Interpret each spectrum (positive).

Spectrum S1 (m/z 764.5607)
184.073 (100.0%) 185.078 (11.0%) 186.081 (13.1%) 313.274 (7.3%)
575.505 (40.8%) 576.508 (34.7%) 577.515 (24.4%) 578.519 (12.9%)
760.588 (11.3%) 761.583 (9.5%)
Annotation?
ether phosphatidylcholine; PC O-36:6; C44H78NO7P; [M+H]+. Observed at 8.7 min.
Fragment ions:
577.515 C37H69O4+ (loss of C7H10NO3P)
313.274 C19H37O3+
184.073 C5H15NO4P+

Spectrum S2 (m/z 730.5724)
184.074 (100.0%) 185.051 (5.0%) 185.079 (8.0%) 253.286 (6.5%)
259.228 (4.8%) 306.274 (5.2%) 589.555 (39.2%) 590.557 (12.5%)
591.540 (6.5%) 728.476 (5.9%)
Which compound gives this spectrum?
Ion formula C41H81NO7P+; adduct and structure open. Class: Glycerophospholipids. Observed at 8.8 min.
Fragment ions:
589.555 C39H73O3+ (loss of C2H8NO4P)
259.228 C15H31O3+

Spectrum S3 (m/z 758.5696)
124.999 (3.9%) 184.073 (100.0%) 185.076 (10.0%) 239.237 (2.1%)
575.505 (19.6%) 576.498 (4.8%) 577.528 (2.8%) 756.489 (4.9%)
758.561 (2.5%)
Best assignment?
phosphatidylcholine; PC 34:2; C42H80NO8P; [M+H]+. Observed at 8.9 min.
Fragment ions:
758.561 C42H81NO8P+ precursor
576.498 C36H66NO4+ (loss of C6H15O4P)
184.073 C5H15NO4P+

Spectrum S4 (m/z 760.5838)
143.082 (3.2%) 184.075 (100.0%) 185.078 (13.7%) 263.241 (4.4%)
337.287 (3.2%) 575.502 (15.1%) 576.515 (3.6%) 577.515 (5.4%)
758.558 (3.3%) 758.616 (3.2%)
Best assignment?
[M+H]+ of PC 34:1, C42H82NO8P (rule-based lipid annotation). Observed at 9.1 min.
Fragment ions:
577.515 C37H69O4+ (loss of C5H14NO4P)
575.502 C37H67O4+ (loss of C5H16NO4P)
184.075 C12H10NO+

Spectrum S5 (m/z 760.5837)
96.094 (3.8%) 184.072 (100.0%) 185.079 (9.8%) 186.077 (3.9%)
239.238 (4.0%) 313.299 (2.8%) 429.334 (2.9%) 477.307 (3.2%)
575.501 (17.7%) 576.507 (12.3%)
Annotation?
PC 34:1, C42H82NO8P, [M+H]+; phosphatidylcholine by its class-specific fragments. Only the total of carbons and double bonds is known. Observed at 9.1 min.
Fragment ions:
576.507 C33H71NO4P+ (loss of C9H12O4)
575.501 C37H67O4+ (loss of C5H16NO4P)
239.238 C16H31O+
185.079 C9H13O4+
184.072 C5H15NO4P+

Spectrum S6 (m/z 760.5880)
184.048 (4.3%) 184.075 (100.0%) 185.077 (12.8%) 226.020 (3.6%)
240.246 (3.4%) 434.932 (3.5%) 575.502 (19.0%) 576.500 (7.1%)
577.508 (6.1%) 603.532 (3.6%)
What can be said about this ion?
Level 3: PC 34:1 | C42H82NO8P | [M+H]+. Observed at 9.3 min.
Fragment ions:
576.500 C36H66NO4+ (loss of C6H17O4P)
575.502 C37H67O4+ (loss of C5H16NO4P)
184.075 C12H10NO+

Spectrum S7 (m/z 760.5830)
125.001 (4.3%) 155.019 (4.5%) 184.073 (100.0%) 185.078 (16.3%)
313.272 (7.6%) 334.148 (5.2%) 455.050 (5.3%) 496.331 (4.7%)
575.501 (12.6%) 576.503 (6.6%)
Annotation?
Lipid: PC 34:1 (C42H82NO8P, [M+H]+). Only the total of carbons and double bonds is known. Observed at 9.4 min.
Fragment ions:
575.501 C37H67O4+ (loss of C5H16NO4P)
313.272 C19H37O3+
184.073 C5H15NO4P+

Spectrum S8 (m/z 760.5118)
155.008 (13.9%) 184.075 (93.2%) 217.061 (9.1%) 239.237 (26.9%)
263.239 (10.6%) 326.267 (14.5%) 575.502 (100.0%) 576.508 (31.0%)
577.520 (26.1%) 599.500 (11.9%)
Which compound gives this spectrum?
Lipid: PS 34:2 (C40H74NO10P, [M+H]+). Observed at 12.2 min.
Fragment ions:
599.500 C39H67O4+ (loss of CH8NO6P)
577.520 C37H69O4+ (loss of C3H6NO6P)
575.502 C37H67O4+ (loss of C3H8NO6P)
326.267 C19H36NO3+
239.237 C16H31O+
217.061 C9H14O4P+

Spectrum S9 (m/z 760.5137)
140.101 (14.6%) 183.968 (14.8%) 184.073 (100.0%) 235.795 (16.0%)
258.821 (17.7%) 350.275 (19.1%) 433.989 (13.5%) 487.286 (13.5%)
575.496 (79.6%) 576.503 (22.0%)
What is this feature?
Fragments are those of a phosphatidylserine. Mass fits PS 34:2, C40H74NO10P, as [M+H]+. Sum composition; the individual chains are not resolved. Observed at 12.3 min.

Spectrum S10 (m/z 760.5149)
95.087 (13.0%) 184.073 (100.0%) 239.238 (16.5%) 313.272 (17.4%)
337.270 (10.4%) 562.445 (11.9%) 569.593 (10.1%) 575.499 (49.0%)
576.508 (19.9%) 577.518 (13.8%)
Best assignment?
Lipid: PS 34:2 (C40H74NO10P, [M+H]+). Observed at 12.3 min.
Fragment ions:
577.518 C37H69O4+ (loss of C3H6NO6P)
576.508 C33H71NO4P+ (loss of C7H4O6)
575.499 C37H67O4+ (loss of C3H8NO6P)
562.445 C34H60NO5+ (loss of C6H15O5P)
313.272 C19H37O3+
239.238 C16H31O+

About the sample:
Instrument: maXis
Sample metadata: run type: standard; method: C18 UHPLC, maXis Q-TOF ESI
Data set: 20180213 NSF FGA metadata MassIVE
Accession: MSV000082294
